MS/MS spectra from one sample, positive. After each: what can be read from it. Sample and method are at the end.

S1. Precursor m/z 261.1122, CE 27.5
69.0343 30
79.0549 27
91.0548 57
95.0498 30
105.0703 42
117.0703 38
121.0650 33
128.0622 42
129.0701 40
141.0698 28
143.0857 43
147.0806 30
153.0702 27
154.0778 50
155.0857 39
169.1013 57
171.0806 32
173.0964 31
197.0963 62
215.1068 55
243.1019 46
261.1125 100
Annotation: The ion is C15H17O4+.
Annotated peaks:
69.0343 C4H5O+
79.0549 C6H7+
91.0548 C7H7+
95.0498 C6H7O+
105.0703 C8H9+
117.0703 C9H9+
121.0650 C8H9O+
128.0622 C10H8+•
129.0701 C10H9+
141.0698 C11H9+
143.0857 C11H11+
147.0806 C10H11O+
153.0702 C12H9+
154.0778 C12H10+•
155.0857 C12H11+
169.1013 C13H13+ loss of C2H4O4
171.0806 C12H11O+ loss of C3H6O3
173.0964 C12H13O+ loss of C3H4O3
197.0963 C14H13O+ loss of CH2O2 + H2O
215.1068 C14H15O2+ loss of CH2O2
243.1019 C15H15O3+ loss of H2O
261.1125 precursor

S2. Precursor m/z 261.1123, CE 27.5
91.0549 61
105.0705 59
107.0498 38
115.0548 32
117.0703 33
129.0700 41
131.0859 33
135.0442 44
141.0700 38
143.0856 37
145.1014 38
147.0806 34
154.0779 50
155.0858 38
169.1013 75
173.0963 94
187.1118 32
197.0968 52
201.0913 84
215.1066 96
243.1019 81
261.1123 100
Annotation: The ion is C15H17O4+.
Annotated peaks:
91.0549 C7H7+
105.0705 C8H9+
107.0498 C7H7O+
115.0548 C9H7+
117.0703 C9H9+
129.0700 C10H9+
131.0859 C10H11+
135.0442 C8H7O2+
141.0700 C11H9+
143.0856 C11H11+
145.1014 C11H13+
147.0806 C10H11O+
154.0779 C12H10+•
155.0858 C12H11+
169.1013 C13H13+ loss of C2H4O4
173.0963 C12H13O+ loss of C3H4O3
187.1118 C13H15O+ loss of C2H2O3
197.0968 C14H13O+ loss of CH2O2 + H2O
201.0913 C13H13O2+ loss of C2H4O2
215.1066 C14H15O2+ loss of CH2O2
243.1019 C15H15O3+ loss of H2O
261.1123 precursor

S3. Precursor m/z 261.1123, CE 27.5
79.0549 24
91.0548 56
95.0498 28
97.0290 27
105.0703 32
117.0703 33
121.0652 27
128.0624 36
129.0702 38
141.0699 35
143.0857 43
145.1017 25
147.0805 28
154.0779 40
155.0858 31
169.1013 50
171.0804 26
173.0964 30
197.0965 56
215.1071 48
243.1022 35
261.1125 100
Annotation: The ion is C15H17O4+.
Annotated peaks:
79.0549 C6H7+
91.0548 C7H7+
95.0498 C6H7O+
97.0290 C5H5O2+
105.0703 C8H9+
117.0703 C9H9+
121.0652 C8H9O+
128.0624 C10H8+•
129.0702 C10H9+
141.0699 C11H9+
143.0857 C11H11+
145.1017 C11H13+
147.0805 C10H11O+
154.0779 C12H10+•
155.0858 C12H11+
169.1013 C13H13+ loss of C2H4O4
171.0804 C12H11O+ loss of C3H6O3
173.0964 C12H13O+ loss of C3H4O3
197.0965 C14H13O+ loss of CH2O2 + H2O
215.1071 C14H15O2+ loss of CH2O2
243.1022 C15H15O3+ loss of H2O
261.1125 precursor

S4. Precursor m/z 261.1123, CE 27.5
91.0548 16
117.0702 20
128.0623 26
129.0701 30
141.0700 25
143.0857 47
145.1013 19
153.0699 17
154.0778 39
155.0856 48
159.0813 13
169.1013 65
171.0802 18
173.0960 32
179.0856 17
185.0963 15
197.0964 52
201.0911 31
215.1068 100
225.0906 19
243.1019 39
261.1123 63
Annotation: The ion is C15H17O4+.
Annotated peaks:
91.0548 C7H7+
117.0702 C9H9+
128.0623 C10H8+•
129.0701 C10H9+
141.0700 C11H9+
143.0857 C11H11+
145.1013 C11H13+
153.0699 C12H9+
154.0778 C12H10+•
155.0856 C12H11+
159.0813 C11H11O+
169.1013 C13H13+ loss of C2H4O4
171.0802 C12H11O+ loss of C3H6O3
173.0960 C12H13O+ loss of C3H4O3
179.0856 C14H11+ loss of CH6O4
185.0963 C13H13O+ loss of C2H4O3
197.0964 C14H13O+ loss of CH2O2 + H2O
201.0911 C13H13O2+ loss of C2H4O2
215.1068 C14H15O2+ loss of CH2O2
243.1019 C15H15O3+ loss of H2O
261.1123 precursor

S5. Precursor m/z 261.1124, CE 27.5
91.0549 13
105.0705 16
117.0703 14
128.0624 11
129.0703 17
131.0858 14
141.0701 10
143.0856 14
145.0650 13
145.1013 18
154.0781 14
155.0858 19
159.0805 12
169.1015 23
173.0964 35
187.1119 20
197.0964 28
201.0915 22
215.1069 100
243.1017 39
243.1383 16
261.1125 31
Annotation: The ion is C15H17O4+.
Annotated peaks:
91.0549 C7H7+
105.0705 C8H9+
117.0703 C9H9+
128.0624 C10H8+•
129.0703 C10H9+
131.0858 C10H11+
141.0701 C11H9+
143.0856 C11H11+
145.0650 C10H9O+
145.1013 C11H13+
154.0781 C12H10+•
155.0858 C12H11+
159.0805 C11H11O+
169.1015 C13H13+ loss of C2H4O4
173.0964 C12H13O+ loss of C3H4O3
187.1119 C13H15O+ loss of C2H2O3
197.0964 C14H13O+ loss of CH2O2 + H2O
201.0915 C13H13O2+ loss of C2H4O2
215.1069 C14H15O2+ loss of CH2O2
243.1017 C15H15O3+ loss of H2O
261.1125 precursor

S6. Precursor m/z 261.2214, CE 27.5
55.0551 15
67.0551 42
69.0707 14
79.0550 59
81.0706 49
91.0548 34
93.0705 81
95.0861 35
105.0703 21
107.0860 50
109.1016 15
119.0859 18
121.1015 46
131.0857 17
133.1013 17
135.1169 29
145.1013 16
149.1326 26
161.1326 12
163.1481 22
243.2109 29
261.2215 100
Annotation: The ion is C18H29O+.
Annotated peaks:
55.0551 C4H7+
67.0551 C5H7+
69.0707 C5H9+
79.0550 C6H7+
81.0706 C6H9+
91.0548 C7H7+
93.0705 C7H9+
95.0861 C7H11+
105.0703 C8H9+
107.0860 C8H11+
109.1016 C8H13+
119.0859 C9H11+
121.1015 C9H13+
131.0857 C10H11+
133.1013 C10H13+
135.1169 C10H15+
145.1013 C11H13+
149.1326 C11H17+
161.1326 C12H17+
163.1481 C12H19+ loss of C6H10O
243.2109 C18H27+ loss of H2O
261.2215 precursor

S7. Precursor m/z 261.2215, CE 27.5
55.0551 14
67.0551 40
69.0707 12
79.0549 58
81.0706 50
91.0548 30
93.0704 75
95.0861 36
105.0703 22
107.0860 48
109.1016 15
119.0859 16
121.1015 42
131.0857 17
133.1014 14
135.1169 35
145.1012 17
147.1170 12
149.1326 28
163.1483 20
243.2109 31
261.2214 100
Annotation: The ion is C18H29O+.
Annotated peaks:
55.0551 C4H7+
67.0551 C5H7+
69.0707 C5H9+
79.0549 C6H7+
81.0706 C6H9+
91.0548 C7H7+
93.0704 C7H9+
95.0861 C7H11+
105.0703 C8H9+
107.0860 C8H11+
109.1016 C8H13+
119.0859 C9H11+
121.1015 C9H13+
131.0857 C10H11+
133.1014 C10H13+
135.1169 C10H15+
145.1012 C11H13+
147.1170 C11H15+
149.1326 C11H17+
163.1483 C12H19+ loss of C6H10O
243.2109 C18H27+ loss of H2O
261.2214 precursor

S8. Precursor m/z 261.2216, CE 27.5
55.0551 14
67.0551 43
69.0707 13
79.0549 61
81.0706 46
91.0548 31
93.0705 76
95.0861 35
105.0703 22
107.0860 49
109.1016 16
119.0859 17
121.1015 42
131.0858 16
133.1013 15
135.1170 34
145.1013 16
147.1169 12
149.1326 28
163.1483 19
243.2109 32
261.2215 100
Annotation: The ion is C18H29O+.
Annotated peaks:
55.0551 C4H7+
67.0551 C5H7+
69.0707 C5H9+
79.0549 C6H7+
81.0706 C6H9+
91.0548 C7H7+
93.0705 C7H9+
95.0861 C7H11+
105.0703 C8H9+
107.0860 C8H11+
109.1016 C8H13+
119.0859 C9H11+
121.1015 C9H13+
131.0858 C10H11+
133.1013 C10H13+
135.1170 C10H15+
145.1013 C11H13+
147.1169 C11H15+
149.1326 C11H17+
163.1483 C12H19+ loss of C6H10O
243.2109 C18H27+ loss of H2O
261.2215 precursor

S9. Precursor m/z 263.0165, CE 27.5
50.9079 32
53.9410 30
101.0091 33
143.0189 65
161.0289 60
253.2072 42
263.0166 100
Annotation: No confident match or formula.

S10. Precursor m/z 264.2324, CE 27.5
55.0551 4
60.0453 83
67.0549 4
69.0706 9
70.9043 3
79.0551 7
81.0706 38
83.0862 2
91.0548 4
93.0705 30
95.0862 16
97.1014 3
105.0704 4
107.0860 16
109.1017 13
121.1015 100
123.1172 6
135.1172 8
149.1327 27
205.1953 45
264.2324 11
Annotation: The ion is C17H30NO+. Likely class: Prenol lipids.
Chance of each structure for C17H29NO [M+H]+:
CC(=O)NC1(C)CCC(C(C)=CC=CC(C)C)CC1 0.16
CC(=O)NC(C)(CCC=C(C)C)C1CC=C(C)CC1 (in silico) 0.06
CC(=O)NC12CCCC(C)(CCC3C1CC3(C)C)C2 0.04
something else 0.74
Annotated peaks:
60.0453 C2H6NO+
67.0549 C5H7+
69.0706 C5H9+
79.0551 C6H7+
81.0706 C6H9+
93.0705 C7H9+
95.0862 C7H11+
107.0860 C8H11+
109.1017 C8H13+
121.1015 C9H13+
123.1172 C9H15+
135.1172 C10H15+
149.1327 C11H17+
205.1953 C15H25+ loss of C2H5NO
264.2324 precursor

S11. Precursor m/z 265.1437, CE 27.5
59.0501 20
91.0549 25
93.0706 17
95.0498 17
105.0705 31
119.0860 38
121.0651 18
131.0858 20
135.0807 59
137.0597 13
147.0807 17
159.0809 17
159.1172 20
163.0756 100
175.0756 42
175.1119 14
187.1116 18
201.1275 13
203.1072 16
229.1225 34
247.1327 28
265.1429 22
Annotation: The ion is C15H21O4+.
Annotated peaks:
59.0501 C3H7O+
91.0549 C7H7+
93.0706 C7H9+
95.0498 C6H7O+
105.0705 C8H9+
119.0860 C9H11+
121.0651 C8H9O+
131.0858 C10H11+
135.0807 C9H11O+
137.0597 C8H9O2+
147.0807 C10H11O+
159.0809 C11H11O+
159.1172 C12H15+
163.0756 C10H11O2+
175.0756 C11H11O2+ loss of C4H10O2
175.1119 C12H15O+ loss of C3H6O3
187.1116 C13H15O+ loss of C2H6O3
201.1275 C14H17O+ loss of CH2O2 + H2O
203.1072 C13H15O2+ loss of C2H6O2
229.1225 C15H17O2+ loss of 2 H2O
247.1327 C15H19O3+ loss of H2O
265.1429 precursor

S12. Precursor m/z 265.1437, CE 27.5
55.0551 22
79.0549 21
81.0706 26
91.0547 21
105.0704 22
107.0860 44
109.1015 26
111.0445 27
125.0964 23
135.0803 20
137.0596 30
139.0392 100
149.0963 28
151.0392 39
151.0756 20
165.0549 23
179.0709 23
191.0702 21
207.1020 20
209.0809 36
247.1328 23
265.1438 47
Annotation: The ion is C15H21O4+.
Annotated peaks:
55.0551 C4H7+
79.0549 C6H7+
81.0706 C6H9+
91.0547 C7H7+
105.0704 C8H9+
107.0860 C8H11+
109.1015 C8H13+
111.0445 C6H7O2+
125.0964 C8H13O+
135.0803 C9H11O+
137.0596 C8H9O2+
139.0392 C7H7O3+
149.0963 C10H13O+
151.0392 C8H7O3+
151.0756 C9H11O2+
165.0549 C9H9O3+
179.0709 C10H11O3+ loss of C5H10O
191.0702 C11H11O3+ loss of C4H10O
207.1020 C12H15O3+ loss of C3H6O
209.0809 C11H13O4+ loss of C4H8
247.1328 C15H19O3+ loss of H2O
265.1438 precursor

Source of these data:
Species named by the depositors: Helianthus annuus
MS platform: Q Exactive
Title: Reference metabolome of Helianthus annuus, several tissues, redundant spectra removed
